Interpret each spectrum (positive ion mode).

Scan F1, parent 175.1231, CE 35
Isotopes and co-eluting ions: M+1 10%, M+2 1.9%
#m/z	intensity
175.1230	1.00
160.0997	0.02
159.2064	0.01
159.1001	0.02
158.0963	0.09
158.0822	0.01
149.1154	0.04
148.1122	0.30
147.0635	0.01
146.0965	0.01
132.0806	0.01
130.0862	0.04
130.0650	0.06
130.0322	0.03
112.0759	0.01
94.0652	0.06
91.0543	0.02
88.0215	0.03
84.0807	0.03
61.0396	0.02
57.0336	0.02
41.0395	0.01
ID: The ion is C11H15N2+. Possibly formed in the source. Retention 4.3 min.
Assigned peaks: 84.0807 C5H10N+ (C6H5N lost); 91.0543 C7H7+ (C4H8N2 lost); 94.0652 C6H8N+ (C5H7N lost); 130.0650 C9H8N+ (C2H7N lost); 132.0806 C9H10N+ (C2H5N lost); 146.0965 C10H12N+ (CH3N lost); 148.1122 C10H14N+ (HCN lost); 158.0963 C11H12N+ (NH3 lost); 175.1230 precursor

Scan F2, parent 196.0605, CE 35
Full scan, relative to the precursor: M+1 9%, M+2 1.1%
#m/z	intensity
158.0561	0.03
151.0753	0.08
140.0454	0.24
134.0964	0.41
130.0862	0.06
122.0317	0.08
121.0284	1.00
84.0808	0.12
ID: The ion is C9H10NO4+. Retention 4.3 min.
Assigned peaks: 121.0284 C7H5O2+ (C2H5NO2 lost)

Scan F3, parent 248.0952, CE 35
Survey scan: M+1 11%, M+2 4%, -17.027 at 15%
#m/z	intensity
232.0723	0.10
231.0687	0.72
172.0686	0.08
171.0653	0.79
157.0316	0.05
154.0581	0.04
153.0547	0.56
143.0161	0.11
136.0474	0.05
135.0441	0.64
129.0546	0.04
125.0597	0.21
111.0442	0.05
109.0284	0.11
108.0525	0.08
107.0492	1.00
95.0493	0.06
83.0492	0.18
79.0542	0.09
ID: The ion is C10H18NO4S+. Retention 4.3 min.
Assigned peaks: 79.0542 C6H7+ (C4H11NO4S lost); 83.0492 C5H7O+ (C5H11NO3S lost); 95.0493 C6H7O+ (C4H11NO3S lost); 107.0492 C7H7O+ (C3H11NO3S lost); 109.0284 C6H5O2+ (C4H13NO2S lost); 111.0442 C6H7O2+ (C4H11NO2S lost); 125.0597 C7H9O2+ (C3H9NO2S lost); 129.0546 C6H9O3+ (C4H9NOS lost); 135.0441 C8H7O2+ (C2H11NO2S lost); 143.0161 C6H7O2S+ (C4H11NO2 lost); 153.0547 C8H9O3+ (C2H9NOS lost); 157.0316 C7H9O2S+ (C3H9NO2 lost); 171.0653 C8H11O4+ (C2H7NS lost); 231.0687 C10H15O4S+ (NH3 lost)

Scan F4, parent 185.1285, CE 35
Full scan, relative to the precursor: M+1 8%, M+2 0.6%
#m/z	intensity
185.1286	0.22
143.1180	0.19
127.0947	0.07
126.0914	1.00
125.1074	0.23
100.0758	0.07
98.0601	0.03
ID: The ion is C9H17N2O2+. Class: Pyrrolidines. Retention 4.3 min.
Assigned peaks: 100.0758 C5H10NO+ (C4H7NO lost); 125.1074 C7H13N2+ (C2H4O2 lost); 126.0914 C7H12NO+ (C2H5NO lost); 143.1180 C7H15N2O+ (C2H2O lost); 185.1286 precursor

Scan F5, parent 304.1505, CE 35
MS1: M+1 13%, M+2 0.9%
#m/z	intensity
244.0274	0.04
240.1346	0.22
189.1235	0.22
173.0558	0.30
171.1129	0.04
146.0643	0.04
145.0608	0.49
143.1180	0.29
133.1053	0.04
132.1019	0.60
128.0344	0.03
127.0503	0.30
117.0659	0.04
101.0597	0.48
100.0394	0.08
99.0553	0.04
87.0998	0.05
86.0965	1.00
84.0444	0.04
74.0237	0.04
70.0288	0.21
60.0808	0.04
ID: Ion C12H22N3O6+, likely [M+H]+ of C12H21N3O6; structure open. Retention 4.3 min.
Assigned peaks: 70.0288 C3H4NO+; 74.0237 C2H4NO2+; 86.0965 C5H12N+; 99.0553 C4H7N2O+; 100.0394 C4H6NO2+; 101.0597 C5H9O2+; 117.0659 C4H9N2O2+ (C8H13NO4 lost); 127.0503 C5H7N2O2+ (C7H15NO4 lost); 132.1019 C6H14NO2+ (C6H8N2O4 lost); 143.1180 C7H15N2O+ (C5H7NO5 lost); 145.0608 C5H9N2O3+ (C7H13NO3 lost); 171.1129 C8H15N2O2+ (C4H7NO4 lost); 173.0558 C6H9N2O4+ (C6H13NO2 lost); 189.1235 C8H17N2O3+ (C4H5NO3 lost); 240.1346 C11H18N3O3+ (CH2O2 + H2O lost)
Chance of each structure for C12H21N3O6 [M+H]+: Asp-Gly-Leu, CC(C)CC(NC(=O)CNC(=O)C(N)CC(=O)O)C(=O)O (16%); Asp-Gly-Ile, CCC(C)C(NC(=O)CNC(=O)C(N)CC(=O)O)C(=O)O (9%); none of these (75%)

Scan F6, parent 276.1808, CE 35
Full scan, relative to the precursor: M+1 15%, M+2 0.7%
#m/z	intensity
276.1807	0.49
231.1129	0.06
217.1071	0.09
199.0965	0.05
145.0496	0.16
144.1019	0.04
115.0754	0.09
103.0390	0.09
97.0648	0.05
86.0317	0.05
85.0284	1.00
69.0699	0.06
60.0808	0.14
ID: Level 3: CAR 6:0;O | C13H25NO5 | [M+H]+. Only the carbons, unsaturation and extra oxygens of the chain are known. Retention 4.3 min.
Assigned peaks: 60.0808 C3H10N+; 69.0699 C5H9+; 85.0284 C4H5O2+ (C9H21NO3 lost); 97.0648 C6H9O+ (C7H17NO4 lost); 103.0390 C4H7O3+ (C9H19NO2 lost); 115.0754 C6H11O2+ (C7H15NO3 lost); 145.0496 C6H9O4+ (C7H17NO lost); 199.0965 C10H15O4+ (C3H11NO lost); 217.1071 C10H17O5+ (C3H9N lost); 276.1807 precursor

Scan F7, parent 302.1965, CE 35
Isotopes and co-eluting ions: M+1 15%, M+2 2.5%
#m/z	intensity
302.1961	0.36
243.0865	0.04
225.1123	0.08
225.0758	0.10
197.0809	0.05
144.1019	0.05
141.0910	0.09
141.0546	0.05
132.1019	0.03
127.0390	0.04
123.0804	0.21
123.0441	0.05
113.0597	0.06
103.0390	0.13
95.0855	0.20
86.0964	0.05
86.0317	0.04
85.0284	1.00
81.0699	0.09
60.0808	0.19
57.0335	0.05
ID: CAR 8:1;O, C15H27NO5, [M+H]+; acylcarnitine by its class-specific fragments. Retention 4.3 min.
Assigned peaks: 57.0335 C3H5O+; 60.0808 C3H10N+; 81.0699 C6H9+; 85.0284 C4H5O2+; 86.0964 C5H12N+; 95.0855 C7H11+; 103.0390 C4H7O3+ (C11H21NO2 lost); 113.0597 C6H9O2+ (C9H19NO3 lost); 123.0441 C7H7O2+ (C8H21NO3 lost); 123.0804 C8H11O+ (C7H17NO4 lost); 141.0546 C7H9O3+ (C8H19NO2 lost); 141.0910 C8H13O2+ (C7H15NO3 lost); 144.1019 C7H14NO2+ (C8H14O3 lost); 225.1123 C12H17O4+ (C3H11NO lost); 302.1961 precursor

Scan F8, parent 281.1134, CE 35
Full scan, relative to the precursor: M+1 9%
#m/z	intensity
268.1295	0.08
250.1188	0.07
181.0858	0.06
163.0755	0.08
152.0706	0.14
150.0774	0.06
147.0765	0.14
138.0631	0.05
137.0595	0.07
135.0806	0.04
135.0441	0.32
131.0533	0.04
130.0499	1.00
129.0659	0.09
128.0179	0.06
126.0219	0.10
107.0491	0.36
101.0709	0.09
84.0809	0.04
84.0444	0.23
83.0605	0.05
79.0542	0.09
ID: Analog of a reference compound (NC(=O)CCC(NC(=O)CCc1ccccc1)C(=O)O); mass difference +1.9793, +O -CH2. Likely C13H16N2O5, observed as [M+H]+. The link is tentative. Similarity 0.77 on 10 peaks. Retention 4.3 min.
Assigned peaks: 79.0542 C6H7+; 83.0605 C4H7N2+ (C9H10O5 lost); 84.0444 C4H6NO+ (C9H11NO4 lost); 84.0809 C5H10N+ (C8H7NO5 lost); 101.0709 C4H9N2O+ (C9H8O4 lost); 107.0491 C7H7O+ (C6H10N2O4 lost); 129.0659 C5H9N2O2+ (C8H8O3 lost); 130.0499 C5H8NO3+ (C8H9NO2 lost); 135.0441 C8H7O2+ (C5H10N2O3 lost); 147.0765 C5H11N2O3+ (C8H6O2 lost); 152.0706 C8H10NO2+ (C5H7NO3 lost)

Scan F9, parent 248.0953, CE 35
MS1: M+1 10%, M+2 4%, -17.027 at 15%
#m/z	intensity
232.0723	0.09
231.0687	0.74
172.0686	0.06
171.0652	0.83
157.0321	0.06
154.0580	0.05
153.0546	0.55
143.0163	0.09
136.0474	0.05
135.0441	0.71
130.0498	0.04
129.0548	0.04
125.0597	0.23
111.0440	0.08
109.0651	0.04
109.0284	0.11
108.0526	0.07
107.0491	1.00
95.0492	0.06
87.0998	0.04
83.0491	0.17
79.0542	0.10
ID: The ion is C10H18NO4S+. Retention 4.4 min.
Assigned peaks: 79.0542 C6H7+ (C4H11NO4S lost); 83.0491 C5H7O+ (C5H11NO3S lost); 95.0492 C6H7O+ (C4H11NO3S lost); 107.0491 C7H7O+ (C3H11NO3S lost); 109.0284 C6H5O2+ (C4H13NO2S lost); 111.0440 C6H7O2+ (C4H11NO2S lost); 125.0597 C7H9O2+ (C3H9NO2S lost); 135.0441 C8H7O2+ (C2H11NO2S lost); 143.0163 C6H7O2S+ (C4H11NO2 lost); 153.0546 C8H9O3+ (C2H9NOS lost); 157.0321 C7H9O2S+ (C3H9NO2 lost); 171.0652 C8H11O4+ (C2H7NS lost); 231.0687 C10H15O4S+ (NH3 lost)

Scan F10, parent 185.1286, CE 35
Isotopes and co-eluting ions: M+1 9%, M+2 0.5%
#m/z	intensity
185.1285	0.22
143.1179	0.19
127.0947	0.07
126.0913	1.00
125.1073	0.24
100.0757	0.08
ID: The ion is C9H17N2O2+. Class: Pyrrolidines. Retention 4.4 min.
Assigned peaks: 100.0757 C5H10NO+ (C4H7NO lost); 125.1073 C7H13N2+ (C2H4O2 lost); 126.0913 C7H12NO+ (C2H5NO lost); 143.1179 C7H15N2O+ (C2H2O lost); 185.1285 precursor

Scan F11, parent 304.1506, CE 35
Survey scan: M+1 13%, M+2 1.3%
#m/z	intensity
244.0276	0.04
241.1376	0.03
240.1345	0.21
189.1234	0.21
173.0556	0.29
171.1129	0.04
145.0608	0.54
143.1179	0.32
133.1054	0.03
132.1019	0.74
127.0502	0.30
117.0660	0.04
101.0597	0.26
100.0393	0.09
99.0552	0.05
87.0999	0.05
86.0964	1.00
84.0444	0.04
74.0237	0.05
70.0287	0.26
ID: Ion C12H22N3O6+, likely [M+H]+ of C12H21N3O6; structure open. Class: Polypeptides. Retention 4.4 min.
Assigned peaks: 70.0287 C3H4NO+; 74.0237 C2H4NO2+; 84.0444 C4H6NO+; 86.0964 C5H12N+; 99.0552 C4H7N2O+; 100.0393 C4H6NO2+; 101.0597 C5H9O2+; 127.0502 C5H7N2O2+ (C7H15NO4 lost); 132.1019 C6H14NO2+ (C6H8N2O4 lost); 143.1179 C7H15N2O+ (C5H7NO5 lost); 145.0608 C5H9N2O3+ (C7H13NO3 lost); 171.1129 C8H15N2O2+ (C4H7NO4 lost); 173.0556 C6H9N2O4+ (C6H13NO2 lost); 189.1234 C8H17N2O3+ (C4H5NO3 lost); 240.1345 C11H18N3O3+ (CH2O2 + H2O lost)
Chance of each structure for C12H21N3O6 [M+H]+: Asp-Gly-Leu, CC(C)CC(NC(=O)CNC(=O)C(N)CC(=O)O)C(=O)O (16%); Asp-Gly-Ile, CCC(C)C(NC(=O)CNC(=O)C(N)CC(=O)O)C(=O)O (9%); none of these (75%)

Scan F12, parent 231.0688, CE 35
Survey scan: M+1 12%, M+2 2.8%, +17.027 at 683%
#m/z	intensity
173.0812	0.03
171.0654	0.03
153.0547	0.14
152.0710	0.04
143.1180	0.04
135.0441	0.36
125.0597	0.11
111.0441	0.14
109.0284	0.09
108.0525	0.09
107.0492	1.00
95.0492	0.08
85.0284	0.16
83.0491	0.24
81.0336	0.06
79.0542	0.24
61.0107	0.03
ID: Ion formula probably C10H15O4S+. Retention 4.4 min.
Assigned peaks: 79.0542 C6H7+ (C4H8O4S lost); 81.0336 C5H5O+ (C5H10O3S lost); 83.0491 C5H7O+ (C5H8O3S lost); 85.0284 C4H5O2+ (C6H10O2S lost); 95.0492 C6H7O+ (C4H8O3S lost); 107.0492 C7H7O+ (C3H8O3S lost); 109.0284 C6H5O2+ (C4H10O2S lost); 111.0441 C6H7O2+ (C4H8O2S lost); 125.0597 C7H9O2+ (C3H6O2S lost); 135.0441 C8H7O2+ (C2H8O2S lost); 153.0547 C8H9O3+ (C2H6OS lost)

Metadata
Acquired on: Thermo Orbitrap Exploris 480
Study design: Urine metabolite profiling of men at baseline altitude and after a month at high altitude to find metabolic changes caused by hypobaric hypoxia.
Run type: pooled QC
Run details: material: Urine; chromatography: Reversed phase; ACQUITY UPLC HSS C18 (100 x 2.1mm,1.8um)
Dataset: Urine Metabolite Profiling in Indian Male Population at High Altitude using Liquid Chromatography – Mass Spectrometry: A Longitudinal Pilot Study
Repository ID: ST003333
